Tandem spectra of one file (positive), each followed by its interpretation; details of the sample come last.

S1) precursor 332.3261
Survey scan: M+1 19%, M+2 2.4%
332.327 (100) = precursor; 241.270 (10); 240.265 (59) = C16H34N+; 91.053 (27) = C7H7+
-> Benzyl-dimethyl-tetradecylammonium, CCCCCCCCCCCCCC[N+](C)(C)Cc1ccccc1 or a close isomer (C23H42N, [M]+). Class: Benzene and substituted derivatives. Observed at 12.9 min. CE 15.
Structure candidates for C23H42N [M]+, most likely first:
- Benzyl-dimethyl-tetradecylammonium, CCCCCCCCCCCCCC[N+](C)(C)Cc1ccccc1: 0.97
- something else: 0.03

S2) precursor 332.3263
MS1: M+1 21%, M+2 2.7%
332.327 (100) = precursor; 241.269 (10); 240.266 (41) = C16H34N+; 92.057 (2); 91.053 (27) = C7H7+
-> Benzyl-dimethyl-tetradecylammonium, CCCCCCCCCCCCCC[N+](C)(C)Cc1ccccc1 or a close isomer (C23H42N, [M]+). Class: Benzene and substituted derivatives. Observed at 13.1 min. CE 15.
Structure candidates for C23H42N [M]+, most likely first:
- Benzyl-dimethyl-tetradecylammonium, CCCCCCCCCCCCCC[N+](C)(C)Cc1ccccc1: 0.97
- something else: 0.03

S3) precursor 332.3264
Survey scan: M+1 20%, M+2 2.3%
332.326 (100) = precursor; 241.268 (12); 240.265 (45) = C16H34N+; 91.053 (23) = C7H7+
-> Benzyl-dimethyl-tetradecylammonium, CCCCCCCCCCCCCC[N+](C)(C)Cc1ccccc1 or a close isomer (C23H42N, [M]+). Class: Benzene and substituted derivatives. Observed at 13.2 min. CE 15.
Structure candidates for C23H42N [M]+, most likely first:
- Benzyl-dimethyl-tetradecylammonium, CCCCCCCCCCCCCC[N+](C)(C)Cc1ccccc1: 0.97
- something else: 0.03

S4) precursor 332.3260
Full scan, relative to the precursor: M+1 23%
332.326 (100) = precursor; 241.269 (9); 240.266 (53) = C16H34N+; 92.056 (2); 91.053 (19) = C7H7+
-> Benzyl-dimethyl-tetradecylammonium, CCCCCCCCCCCCCC[N+](C)(C)Cc1ccccc1 or a close isomer (C23H42N, [M]+). Class: Benzene and substituted derivatives. Observed at 13.4 min. CE 15.
Structure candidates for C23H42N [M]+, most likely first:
- Benzyl-dimethyl-tetradecylammonium, CCCCCCCCCCCCCC[N+](C)(C)Cc1ccccc1: 0.97
- something else: 0.03

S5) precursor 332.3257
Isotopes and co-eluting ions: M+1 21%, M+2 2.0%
332.326 (100) = precursor; 241.268 (7); 240.265 (52) = C16H34N+; 91.053 (22) = C7H7+
-> Benzyl-dimethyl-tetradecylammonium, CCCCCCCCCCCCCC[N+](C)(C)Cc1ccccc1 or a close isomer (C23H42N, [M]+). Observed at 13.6 min. CE 15.
Structure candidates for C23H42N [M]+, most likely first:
- Benzyl-dimethyl-tetradecylammonium, CCCCCCCCCCCCCC[N+](C)(C)Cc1ccccc1: 0.97
- something else: 0.03

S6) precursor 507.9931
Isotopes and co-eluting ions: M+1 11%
507.986 (6) = precursor; 471.997 (7); 458.885 (6); 449.949 (8) = C7H10N5O12P2S+; 428.033 (6); 417.415 (7); 393.932 (7); 390.141 (6); 312.043 (9); 269.084 (6); 223.063 (6); 180.100 (8); 136.060 (100); 97.027 (8)
-> Phosphoadenosine phosphosulfate, Nc1ncnc2c1ncn2C1OC(COP(=O)(O)OS(=O)(=O)O)C(OP(=O)(O)O)C1O or a close isomer (C10H15N5O13P2S, [M+H]+). Observed at 13.9 min. CE 15.
Structure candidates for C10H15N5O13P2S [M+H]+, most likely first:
- Phosphoadenosine phosphosulfate, Nc1ncnc2c1ncn2C1OC(COP(=O)(O)OS(=O)(=O)O)C(OP(=O)(O)O)C1O: 0.46
- Nc1ncnc2c1ncn2C1OC(COP(=O)(O)OP(=O)(O)OS(=O)(=O)O)C(O)C1O: 0.09
- 2'-phospho-5'-adenylyl sulfate, Nc1ncnc2c1ncn2C1OC(COP(=O)(O)OS(=O)(=O)O)C(O)C1OP(=O)(O)O: 0.07
- something else: 0.38

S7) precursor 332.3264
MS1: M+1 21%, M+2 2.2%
332.327 (100) = precursor; 241.275 (3); 241.267 (7); 240.265 (59) = C16H34N+; 120.081 (3) = C8H10N+; 92.055 (3); 91.053 (30) = C7H7+
-> Benzyl-dimethyl-tetradecylammonium, CCCCCCCCCCCCCC[N+](C)(C)Cc1ccccc1 or a close isomer (C23H42N, [M]+). Class: Benzene and substituted derivatives. Observed at 14.5 min. CE 15.
Structure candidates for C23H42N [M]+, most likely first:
- Benzyl-dimethyl-tetradecylammonium, CCCCCCCCCCCCCC[N+](C)(C)Cc1ccccc1: 0.95
- something else: 0.05

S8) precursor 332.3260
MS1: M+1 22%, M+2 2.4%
332.326 (100) = precursor; 241.270 (7); 240.265 (44) = C16H34N+; 91.053 (19) = C7H7+
-> Benzyl-dimethyl-tetradecylammonium, CCCCCCCCCCCCCC[N+](C)(C)Cc1ccccc1 or a close isomer (C23H42N, [M]+). Class: Benzene and substituted derivatives. Observed at 15.3 min. CE 15.
Structure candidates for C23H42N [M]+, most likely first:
- Benzyl-dimethyl-tetradecylammonium, CCCCCCCCCCCCCC[N+](C)(C)Cc1ccccc1: 0.97
- something else: 0.03

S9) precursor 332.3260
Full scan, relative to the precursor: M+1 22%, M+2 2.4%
332.327 (100) = precursor; 241.270 (8); 240.265 (46) = C16H34N+; 91.053 (20) = C7H7+
-> Benzyl-dimethyl-tetradecylammonium, CCCCCCCCCCCCCC[N+](C)(C)Cc1ccccc1 or a close isomer (C23H42N, [M]+). Class: Benzene and substituted derivatives. Observed at 15.3 min. CE 15.
Structure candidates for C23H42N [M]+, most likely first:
- Benzyl-dimethyl-tetradecylammonium, CCCCCCCCCCCCCC[N+](C)(C)Cc1ccccc1: 0.97
- something else: 0.03

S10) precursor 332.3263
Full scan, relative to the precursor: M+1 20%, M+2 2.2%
332.326 (100) = precursor; 241.269 (15); 240.265 (48) = C16H34N+; 91.054 (23) = C7H7+
-> Benzyl-dimethyl-tetradecylammonium, CCCCCCCCCCCCCC[N+](C)(C)Cc1ccccc1 or a close isomer (C23H42N, [M]+). Class: Benzene and substituted derivatives. Observed at 15.5 min. CE 15.
Structure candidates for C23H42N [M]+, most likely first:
- Benzyl-dimethyl-tetradecylammonium, CCCCCCCCCCCCCC[N+](C)(C)Cc1ccccc1: 0.97
- something else: 0.03

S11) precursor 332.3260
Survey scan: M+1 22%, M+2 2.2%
332.326 (100); 241.268 (12); 240.265 (47) = C16H34N+; 91.053 (21) = C7H7+
-> Benzyl-dimethyl-tetradecylammonium, CCCCCCCCCCCCCC[N+](C)(C)Cc1ccccc1 or a close isomer (C23H42N, [M]+). Class: Benzene and substituted derivatives. Observed at 15.8 min. CE 15.
Structure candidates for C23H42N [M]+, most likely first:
- Benzyl-dimethyl-tetradecylammonium, CCCCCCCCCCCCCC[N+](C)(C)Cc1ccccc1: 0.97
- something else: 0.03

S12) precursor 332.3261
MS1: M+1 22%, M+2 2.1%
332.326 (100); 241.268 (10); 240.265 (58) = C16H34N+; 91.053 (22) = C7H7+
-> Benzyl-dimethyl-tetradecylammonium, CCCCCCCCCCCCCC[N+](C)(C)Cc1ccccc1 or a close isomer (C23H42N, [M]+). Class: Benzene and substituted derivatives. Observed at 16.0 min. CE 15.
Structure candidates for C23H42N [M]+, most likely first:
- Benzyl-dimethyl-tetradecylammonium, CCCCCCCCCCCCCC[N+](C)(C)Cc1ccccc1: 0.97
- something else: 0.03

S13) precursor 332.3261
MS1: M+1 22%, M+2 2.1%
332.327 (100) = precursor; 241.271 (11); 240.265 (50) = C16H34N+; 92.057 (2); 91.053 (21) = C7H7+
-> Benzyl-dimethyl-tetradecylammonium, CCCCCCCCCCCCCC[N+](C)(C)Cc1ccccc1 or a close isomer (C23H42N, [M]+). Observed at 16.0 min. CE 15.
Structure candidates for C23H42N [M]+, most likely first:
- Benzyl-dimethyl-tetradecylammonium, CCCCCCCCCCCCCC[N+](C)(C)Cc1ccccc1: 0.97
- something else: 0.03

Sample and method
Mass spectrometer: Waters SYNAPT G2-S
